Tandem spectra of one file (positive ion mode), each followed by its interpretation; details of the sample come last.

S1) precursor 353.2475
# Large (> 50 %)
353.2477 [C24H33O2+ (precursor)]
# Medium (10–50 %)
81.0707 [C6H9+]; 95.0857 [C7H11+]; 119.0864 [C9H11+]; 133.1009 [C10H13+]; 145.1010 [C11H13+]; 157.1015 [C12H13+ (C12H20O2 lost)]; 159.1167 [C12H15+ (C12H18O2 lost)]; 170.1179; 197.1325 [C15H17+ (C9H16O2 lost)]; 335.2371 [C24H31O+ (H2O lost)]
# Small (≤ 10 %)
69.0704 [C5H9+]; 83.0861 [C6H11+]; 93.0704 [C7H9+]; 105.0707 [C8H9+]; 109.1015 [C8H13+]; 131.0859 [C10H11+]; 143.0858 [C11H11+]; 228.0618
-> The ion is C24H33O2+. Class: Steroids and steroid derivatives. (p = 0.99). tR 199 s.

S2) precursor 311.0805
# Large (> 50 %)
156.0114 [C6H6NO2S+ (C6H9N3O2 lost)]; 156.0768 [C6H10N3O2+ (C6H5NO2S lost)]; 311.0807 [C12H15N4O4S+ (precursor)]
# Medium (10–50 %)
92.0500 [C6H6N+]; 108.0448 [C6H6NO+]; 218.0229 [C6H8N3O4S+ (C6H7N lost)]; 245.1033 [C12H13N4O2+ (H2O2S lost)]
# Small (≤ 10 %)
65.0393 [C5H5+]; 68.0502; 109.0481; 110.0604 [C6H8NO+]; 127.0505 [C5H7N2O2+ (C7H8N2O2S lost)]; 154.0613 [C6H8N3O2+ (C6H7NO2S lost)]; 155.0689; 157.0153; 157.0810; 173.0583; 230.0798; 236.0333; 246.1066
-> [M+H]+ of Sulfadimethoxine (C12H14N4O4S); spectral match. COc1cc(NS(=O)(=O)c2ccc(N)cc2)nc(OC)n1 Alternative with the same formula: Sulfadoxine (COc1ncnc(NS(=O)(=O)c2ccc(N)cc2)c1OC). (Benzenoids / Benzene and substituted derivatives). tR 216 s.

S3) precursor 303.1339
# Large (> 50 %)
180.1020 [C10H14NO2+ (C6H5NO2 lost)]
# Medium (10–50 %)
124.0759 [C7H10NO+ (C9H9NO3 lost)]; 148.0756 [C9H10NO+ (C7H9NO3 lost)]; 257.1285 [C15H17N2O2+ (CH2O2 lost)]; 285.1245 [C16H17N2O3+ (H2O lost)]
# Small (≤ 10 %)
83.0418; 96.0815; 138.0906; 149.0794; 178.0855; 181.1046; 220.8275; 229.1331 [C14H17N2O+ (C2H2O3 lost)]; 243.1125 [C14H15N2O2+ (C2H4O2 lost)]; 258.1331; 286.1258; 303.1337 [C16H19N2O4+ (precursor)]
-> Ion C16H19N2O4+, likely [M+H]+ of C16H18N2O4; structure open. (p = 0.91). tR 216 s.
Candidates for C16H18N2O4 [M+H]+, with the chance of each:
C=CC1=C(C)C(=CC2=C(C)C(CCC(=O)O)C(=O)N2)NC1=O, p=0.17
something else, p=0.83

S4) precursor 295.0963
# Large (> 50 %)
267.1016 [C17H15O3+ (CO lost)]; 295.0965 [C18H15O4+ (precursor)]
# Medium (10–50 %)
221.0963 [C16H13O+ (C2H2O3 lost)]; 249.0911 [C17H13O2+ (CH2O2 lost)]
# Small (≤ 10 %)
56.9656; 107.0495 [C7H7O+ (C11H8O3 lost)]; 170.0808; 173.0596; 179.0862; 193.1018; 201.0553; 207.0805 [C15H11O+ (C3H4O3 lost)]; 219.0802; 225.0909 [C15H13O2+ (C3H2O2 lost)]; 231.0820; 235.1346; 239.1078; 250.0944; 253.0857; 253.1452; 268.1052; 277.0858 [C18H13O3+ (H2O lost)]
-> The ion is C18H15O4+. (p = 1.00). tR 203 s.

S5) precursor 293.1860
# Large (> 50 %)
168.1020 [C9H14NO2+ (C7H11NO lost)]
# Medium (10–50 %)
108.0812 [C7H10N+ (C9H15NO3 lost)]; 150.0913 [C9H12NO+ (C7H13NO2 lost)]
# Small (≤ 10 %)
55.0551; 56.9657; 83.0860 [C6H11+]; 95.0499; 97.0656; 107.0858; 126.0914 [C7H12NO+ (C9H13NO2 lost)]; 151.1119; 169.1059; 232.1212; 233.1660; 252.1360; 261.1406; 267.0903; 275.1753 [C16H23N2O2+ (H2O lost)]; 293.1860 [C16H25N2O3+ (precursor)]
-> The ion is C16H25N2O3+. (p = 0.98). tR 219 s.

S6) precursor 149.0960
# Large (> 50 %)
149.0962 [C10H13O+ (precursor)]
# Medium (10–50 %)
91.0549 [C7H7+ (C3H6O lost)]; 93.0704 [C7H9+ (C3H4O lost)]; 107.0859 [C8H11+ (C2H2O lost)]; 121.1013 [C9H13+ (CO lost)]
# Small (≤ 10 %)
60.0188; 79.0549 [C6H7+ (C4H6O lost)]; 81.0705 [C6H9+ (C4H4O lost)]; 95.0494 [C6H7O+ (C4H6 lost)]; 103.0544 [C8H7+ (C2H6O lost)]; 104.0531; 105.0703 [C8H9+ (C2H4O lost)]; 107.0498 [C7H7O+ (C3H6 lost)]; 116.9663; 118.8423; 121.0283; 121.0650 [C8H9O+ (C2H4 lost)]; 122.0198; 125.9614; 126.9714; 131.0861 [C10H11+ (H2O lost)]; 134.0364
-> The ion is C10H13O+. (p = 1.00). tR 225 s.

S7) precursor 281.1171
# Large (> 50 %)
107.0496 [C7H7O+ (C11H10O2 lost)]; 281.1171 [C18H17O3+ (precursor)]
# Medium (10–50 %)
133.0649 [C9H9O+ (C9H8O2 lost)]; 145.0649 [C10H9O+ (C8H8O2 lost)]; 161.0596 [C10H9O2+ (C8H8O lost)]; 187.0755 [C12H11O2+ (C6H6O lost)]; 263.1063 [C18H15O2+ (H2O lost)]
# Small (≤ 10 %)
108.0527; 121.0279; 125.0968; 131.0489; 159.0805 [C11H11O+ (C7H6O2 lost)]; 162.0629; 175.0751; 188.0785; 221.0959; 235.1117; 239.1071 [C16H15O2+ (C2H2O lost)]; 240.1098; 245.0965; 264.1099; 279.1050
-> The ion is C18H17O3+. (p = 1.00). tR 195 s.

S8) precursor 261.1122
# Large (> 50 %)
165.0548 [C9H9O3+ (C6H8O lost)]
# Medium (10–50 %)
99.0446 [C5H7O2+ (C10H10O2 lost)]; 147.0444 [C9H7O2+ (C6H10O2 lost)]; 261.1118 [C15H17O4+ (precursor)]
# Small (≤ 10 %)
55.9207; 80.9087; 91.0547 [C7H7+ (C8H10O4 lost)]; 119.0493 [C8H7O+ (C7H10O3 lost)]; 121.0642 [C8H9O+ (C7H8O3 lost)]; 141.0548 [C7H9O3+ (C8H8O lost)]; 163.0753 [C10H11O2+ (C5H6O2 lost)]; 166.0586; 197.0962 [C14H13O+ (CH2O2 + H2O lost)]; 199.1124 [C14H15O+ (CH2O3 lost)]; 215.1075 [C14H15O2+ (CH2O2 lost)]; 216.1506; 224.9907; 225.0912 [C15H13O2+ (2 H2O lost)]; 243.1385
-> The ion is C15H17O4+. (p = 1.00). tR 201 s.

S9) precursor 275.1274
# Large (> 50 %)
161.0597 [C10H9O2+ (C6H10O2 lost)]
# Medium (10–50 %)
133.0650 [C9H9O+ (C7H10O3 lost)]; 135.0806 [C9H11O+ (C7H8O3 lost)]; 179.0704 [C10H11O3+ (C6H8O lost)]
# Small (≤ 10 %)
81.0705; 97.0648; 105.0706 [C8H9+ (C8H10O4 lost)]; 121.1018 [C9H13+ (C7H6O4 lost)]; 131.0854; 150.0911; 159.1177; 165.0690; 187.1120 [C13H15O+ (C3H4O3 lost)]; 201.1263; 206.1180; 211.1122 [C15H15O+ (CH2O2 + H2O lost)]; 215.1058; 229.1214; 239.1065 [C16H15O2+ (2 H2O lost)]; 257.1175 [C16H17O3+ (H2O lost)]; 257.1906; 275.1272 [C16H19O4+ (precursor)]
-> The ion is C16H19O4+. (p = 0.96). tR 224 s.

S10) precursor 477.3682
# Large (> 50 %)
477.3703 [C28H49N2O4+ (precursor)]
# Medium (10–50 %)
72.0815 [C4H10N+]; 126.0919 [C7H12NO+]; 460.3424 [C28H46NO4+ (NH3 lost)]
# Small (≤ 10 %)
81.0702 [C6H9+]; 89.1078 [C4H13N2+]; 95.0860 [C7H11+]; 105.0701 [C8H9+]; 107.0857 [C8H11+]; 109.1018 [C8H13+]; 119.0858 [C9H11+]; 145.1008 [C11H13+]; 147.1168 [C11H15+]; 157.1008 [C12H13+]; 185.1320 [C14H17+]; 199.1495 [C15H19+]; 223.1475; 229.1595 [C16H21O+]; 253.1956 [C19H25+]; 307.2414; 442.3410; 461.3457
-> The ion is C28H49N2O4+. Class: Steroids and steroid derivatives. (p = 0.99). tR 227 s.

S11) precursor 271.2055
# Large (> 50 %)
271.2057 [C19H27O+ (precursor)]
# Medium (10–50 %)
95.0861 [C7H11+ (C12H16O lost)]; 147.1167 [C11H15+ (C8H12O lost)]; 161.1325 [C12H17+ (C7H10O lost)]; 197.1326 [C15H17+ (C4H10O lost)]; 253.1949 [C19H25+ (H2O lost)]
# Small (≤ 10 %)
81.0704 [C6H9+ (C13H18O lost)]; 93.0703 [C7H9+ (C12H18O lost)]; 105.0702 [C8H9+ (C11H18O lost)]; 107.0861 [C8H11+ (C11H16O lost)]; 109.1017 [C8H13+ (C11H14O lost)]; 131.0855 [C10H11+ (C9H16O lost)]; 133.1016 [C10H13+ (C9H14O lost)]; 135.1172 [C10H15+ (C9H12O lost)]; 145.1014 [C11H13+ (C8H14O lost)]; 157.1012 [C12H13+ (C7H14O lost)]; 159.1170 [C12H15+ (C7H12O lost)]; 171.1167 [C13H15+ (C6H12O lost)]; 183.1173 [C14H15+ (C5H12O lost)]; 211.1482 [C16H19+ (C3H8O lost)]; 213.1636 [C16H21+ (C3H6O lost)]; 243.2106 [C18H27+ (CO lost)]
-> The ion is C19H27O+. Class: Steroids and steroid derivatives. (p = 1.00). tR 207 s.

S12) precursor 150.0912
# Large (> 50 %)
150.0913 [C9H12NO+ (precursor)]
# Medium (10–50 %)
108.0811 [C7H10N+ (C2H2O lost)]; 122.0195
# Small (≤ 10 %)
55.0186 [C3H3O+ (C6H9N lost)]; 67.0549 [C5H7+ (C4H5NO lost)]; 81.0706 [C6H9+ (C3H3NO lost)]; 84.1202; 91.0546 [C7H7+ (C2H5NO lost)]; 93.0704 [C7H9+ (C2H3NO lost)]; 100.0244; 105.0704 [C8H9+ (CH3NO lost)]; 107.0496 [C7H7O+ (C2H5N lost)]; 107.0856 [C8H11+ (HNCO lost)]; 116.9666; 121.0778; 131.0859; 133.1012; 144.9832
-> The ion is C9H12NO+. (p = 1.00). tR 219 s.

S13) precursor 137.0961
# Large (> 50 %)
137.0963 [C9H13O+ (precursor)]
# Medium (10–50 %)
55.9352; 67.0550 [C5H7+ (C4H6O lost)]; 81.0705 [C6H9+ (C3H4O lost)]; 91.0550 [C7H7+ (C2H6O lost)]; 93.0703 [C7H9+ (C2H4O lost)]; 95.0496 [C6H7O+ (C3H6 lost)]; 95.0859 [C7H11+ (C2H2O lost)]; 109.0651 [C7H9O+ (C2H4 lost)]; 109.1015 [C8H13+ (CO lost)]; 119.0860 [C9H11+ (H2O lost)]; 122.0364; 128.9511
# Small (≤ 10 %)
53.0395 [C4H5+ (C5H8O lost)]; 67.0768; 79.0549 [C6H7+ (C3H6O lost)]; 88.9689; 111.9679; 114.9716
-> The ion is C9H13O+. (p = 1.00). tR 207 s.

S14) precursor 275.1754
# Large (> 50 %)
150.0914 [C9H12NO+ (C7H11NO lost)]
# Medium (10–50 %)
83.0862 [C6H11+ (C10H12N2O2 lost)]; 108.0812 [C7H10N+ (C9H13NO2 lost)]; 126.0915 [C7H12NO+ (C9H11NO lost)]; 275.1752 [C16H23N2O2+ (precursor)]
# Small (≤ 10 %)
55.0550 [C4H7+]; 77.0813; 81.0706; 119.0864; 133.1011; 147.1166; 151.0950; 186.1056; 187.1121; 223.1157; 233.1649 [C14H21N2O+ (C2H2O lost)]; 267.1406
-> Ion C16H23N2O2+, likely [M+H]+ of C16H22N2O2; structure open. (p = 0.72). tR 219 s.

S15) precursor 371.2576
# Large (> 50 %)
353.2475 [C24H33O2+ (H2O lost)]; 371.2580 [C24H35O3+ (precursor)]
# Medium (10–50 %)
81.0704 [C6H9+]; 95.0860 [C7H11+]; 107.0858 [C8H11+]; 145.1010 [C11H13+]; 157.1008 [C12H13+]; 159.1170 [C12H15+]; 175.1122 [C12H15O+ (C12H20O2 lost)]; 197.1322 [C15H17+ (C9H18O3 lost)]; 211.1482 [C16H19+ (C8H16O3 lost)]; 335.2373 [C24H31O+ (2 H2O lost)]
# Small (≤ 10 %)
93.0704 [C7H9+]; 123.0806 [C8H11O+]; 133.1011 [C10H13+]; 171.1165 [C13H15+]; 173.1325 [C13H17+ (C11H18O3 lost)]; 183.1167 [C14H15+ (C10H20O3 lost)]; 185.1326 [C14H17+ (C10H18O3 lost)]; 225.1645 [C17H21+ (C7H14O3 lost)]; 229.1587 [C16H21O+ (C8H14O2 lost)]; 354.2515
-> The ion is C24H35O3+. Class: Steroids and steroid derivatives. (p = 1.00). tR 220 s.

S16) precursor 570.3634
# Large (> 50 %)
162.0761 [C6H12NO4+]
# Medium (10–50 %)
72.0451 [C3H6NO+]; 96.0448 [C5H6NO+]; 126.0551 [C6H8NO2+]; 144.0657 [C6H10NO3+]
# Small (≤ 10 %)
60.0451; 70.0658; 80.0502; 84.0450; 97.0291; 98.0605 [C5H8NO+]; 114.0553; 129.9011; 159.1173; 210.9207; 355.2650; 443.9501; 509.8979; 562.3059; 570.3599 [C30H52NO9+ (precursor)]
-> Ion C30H52NO9+, likely [M+H]+ of C30H51NO9; structure open. Class: Steroids and steroid derivatives. (p = 0.95). tR 214 s.

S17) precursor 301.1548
# Large (> 50 %)
148.0757 [C9H10NO+ (C8H11NO2 lost)]
# Medium (10–50 %)
273.1601 [C16H21N2O2+ (CO lost)]
# Small (≤ 10 %)
81.0705; 108.0816; 121.1016; 124.0757 [C7H10NO+ (C10H11NO2 lost)]; 135.0677; 147.1172; 149.0816; 150.0911 [C9H12NO+ (C8H9NO2 lost)]; 161.0957; 161.1316; 173.1329; 178.0856; 231.1493; 241.0968 [C14H13N2O2+ (C3H8O lost)]; 255.1133 [C15H15N2O2+ (C2H6O lost)]; 255.2116; 259.1454; 283.1430; 283.2042; 291.1711
-> The ion is C17H21N2O3+. (p = 1.00). tR 211 s.

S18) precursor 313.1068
# Large (> 50 %)
267.1015 [C17H15O3+ (CH2O2 lost)]; 295.0964 [C18H15O4+ (H2O lost)]
# Medium (10–50 %)
107.0495 [C7H7O+]; 221.0963 [C16H13O+ (C2H4O4 lost)]; 249.0907 [C17H13O2+ (CH2O2 + H2O lost)]; 253.0859 [C16H13O3+ (C2H4O2 lost)]; 277.0860 [C18H13O3+ (2 H2O lost)]; 296.0995; 313.1066 [C18H17O5+ (precursor)]
# Small (≤ 10 %)
120.0809; 126.0914; 145.0647; 173.0606; 207.0802 [C15H11O+ (C3H6O4 lost)]; 225.0916 [C15H13O2+ (C3H4O3 lost)]; 231.0802; 239.1059; 250.0931; 259.0754; 268.1047; 294.2043; 295.2077
-> Ion C18H17O5+, likely [M+H]+ of C18H16O5; structure open. (p = 0.88). tR 203 s.

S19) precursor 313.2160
# Large (> 50 %)
313.2162 [C21H29O2+ (precursor)]
# Medium (10–50 %)
95.0861 [C7H11+]; 105.0705 [C8H9+]; 107.0859 [C8H11+]; 119.0857 [C9H11+ (C12H18O2 lost)]; 133.1015 [C10H13+ (C11H16O2 lost)]; 145.1012 [C11H13+ (C10H16O2 lost)]; 159.1172 [C12H15+ (C9H14O2 lost)]; 185.1327 [C14H17+ (C7H12O2 lost)]; 191.1064 [C12H15O2+ (C9H14 lost)]; 295.2056 [C21H27O+ (H2O lost)]
# Small (≤ 10 %)
67.0550 [C5H7+]; 81.0705 [C6H9+]; 93.0704 [C7H9+]; 109.1015 [C8H13+]; 121.1017 [C9H13+ (C12H16O2 lost)]; 123.0806 [C8H11O+ (C13H18O lost)]; 131.0861 [C10H11+ (C11H18O2 lost)]; 135.1173 [C10H15+ (C11H14O2 lost)]; 147.1174 [C11H15+ (C10H14O2 lost)]; 157.1007 [C12H13+ (C9H16O2 lost)]; 173.0960 [C12H13O+ (C9H16O lost)]
-> The ion is C21H29O2+. (p = 1.00). tR 228 s.
Candidates, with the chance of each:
Alfadolone, CC12CC(=O)C3C(CCC4CC(O)CCC43C)C1CCC2C(=O)CO as [M+H-2H2O]+, p=0.08
dydrogesterone, CC(=O)C1CCC2C3C=CC4=CC(=O)CCC4(C)C3CCC12C as [M+H]+, p=0.04
something else, p=0.88

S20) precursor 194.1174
# Large (> 50 %)
135.0443 [C8H7O2+ (C3H9N lost)]; 194.1176 [C11H16NO2+ (precursor)]
# Medium (10–50 %)
58.0660 [C3H8N+ (C8H8O2 lost)]; 189.0435
# Small (≤ 10 %)
56.9656; 79.0545; 81.0704 [C6H9+ (C5H7NO2 lost)]; 84.9602; 91.0547; 105.0699 [C8H9+ (C3H7NO2 lost)]; 107.0494 [C7H7O+ (C4H9NO lost)]; 116.9685; 121.1015; 136.0477; 147.1169; 148.1201; 171.0326
-> The ion is C11H16NO2+. (p = 1.00). tR 222 s.
Candidates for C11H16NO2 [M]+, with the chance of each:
(4-carboxyphenyl)methyl-trimethylazanium, C[N+](C)(C)Cc1ccc(C(=O)O)cc1, p=0.25
(3-carboxyphenyl)methyl-trimethylazanium, C[N+](C)(C)Cc1cccc(C(=O)O)c1, p=0.13
something else, p=0.62

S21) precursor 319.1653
# Large (> 50 %)
148.0758 [C9H10NO+ (C8H13NO3 lost)]; 166.0864 [C9H12NO2+ (C8H11NO2 lost)]; 194.0813 [C10H12NO3+ (C7H11NO lost)]
# Medium (10–50 %)
273.1595 [C16H21N2O2+ (CH2O2 lost)]; 301.1547 [C17H21N2O3+ (H2O lost)]
# Small (≤ 10 %)
106.0655; 108.0813; 124.0761 [C7H10NO+ (C10H13NO3 lost)]; 132.0811; 134.0602; 136.0760; 149.0815; 149.0962 [C10H13O+ (C7H10N2O3 lost)]; 150.0919 [C9H12NO+ (C8H11NO3 lost)]; 167.0897; 168.1018; 176.0704; 178.0862; 195.0844; 231.1490 [C14H19N2O+ (C3H4O3 lost)]; 259.1436; 291.1701 [C16H23N2O3+ (CO lost)]
-> Ion C17H23N2O4+, likely [M+H]+ of C17H22N2O4; structure open. (p = 0.79). tR 215 s.

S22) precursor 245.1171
# Large (> 50 %)
147.0441 [C9H7O2+ (C6H10O lost)]; 149.0596 [C9H9O2+ (C6H8O lost)]; 245.1173 [C15H17O3+ (precursor)]
# Medium (10–50 %)
69.0706 [C5H9+ (C10H8O3 lost)]; 86.0972; 91.0546 [C7H7+ (C8H10O3 lost)]; 95.0861 [C7H11+ (C8H6O3 lost)]; 97.0654 [C6H9O+ (C9H8O2 lost)]; 121.0648 [C8H9O+ (C7H8O2 lost)]; 185.0959 [C13H13O+ (C2H4O2 lost)]; 185.1325; 199.1115 [C14H15O+ (CH2O2 lost)]; 227.1066 [C15H15O2+ (H2O lost)]
# Small (≤ 10 %)
81.0704 [C6H9+ (C9H8O3 lost)]; 93.0708 [C7H9+ (C8H8O3 lost)]; 109.1011 [C8H13+ (C7H4O3 lost)]; 143.0859 [C11H11+ (C4H6O3 lost)]; 157.1010 [C12H13+ (C3H4O3 lost)]; 171.1178 [C13H15+ (C2H2O3 lost)]; 197.0975; 227.1419
-> Precursor ion composition C15H17O3+; no structure assigned. tR 201 s.

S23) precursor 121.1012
# Large (> 50 %)
79.0549 [C6H7+ (C3H6 lost)]; 93.0704 [C7H9+ (C2H4 lost)]; 121.1014 [C9H13+ (precursor)]
# Medium (10–50 %)
67.0550 [C5H7+ (C4H6 lost)]; 91.0548 [C7H7+ (C2H6 lost)]; 95.0496; 97.0080; 105.0703 [C8H9+ (CH4 lost)]; 116.9663
# Small (≤ 10 %)
53.0395 [C4H5+ (C5H8 lost)]; 55.0550 [C4H7+ (C5H6 lost)]; 70.9426; 78.9976; 94.0737; 99.0036; 102.0918; 103.0546; 119.0861
-> The ion is C9H13+. (p = 1.00). tR 222 s.

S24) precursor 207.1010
# Large (> 50 %)
137.0599 [C8H9O2+ (C4H6O lost)]
# Medium (10–50 %)
161.0963 [C11H13O+ (CH2O2 lost)]; 179.1075 [C11H15O2+ (CO lost)]; 207.1001 [C12H15O3+ (precursor)]
# Small (≤ 10 %)
55.0550 [C4H7+ (C8H8O3 lost)]; 105.0702; 125.0598; 138.0628; 147.0810; 147.1173; 149.0593; 161.0587; 161.1729; 162.0899; 165.0914
-> The ion is C12H15O3+. (p = 1.00). tR 199 s.

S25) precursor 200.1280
# Large (> 50 %)
126.0916 [C7H12NO+ (C3H6O2 lost)]
# Medium (10–50 %)
83.0861 [C6H11+ (C4H7NO3 lost)]; 200.1282 [C10H18NO3+ (precursor)]
# Small (≤ 10 %)
55.0551 [C4H7+ (C6H11NO3 lost)]; 127.0947; 168.1015; 176.9815; 183.1711
-> Ion C10H18NO3+, likely [M+H]+ of C10H17NO3; structure open. (p = 0.96). tR 197 s.

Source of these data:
Sample origin: Rattus norvegicus
Instrument: Q Exactive
Latitude and longitude as deposited: 42.06 N, 87.67 W
Extract: methanol-water methanol-water (1:1)
Treatment: prebiotic diet (GOS and polydextrose)
Strain: Sprague Dawley
Material: feces
Method: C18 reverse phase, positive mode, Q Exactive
Time: time point 4
Sleep: sleep deprivation
Title: ONR Primary - Stool and Plasma
Accession: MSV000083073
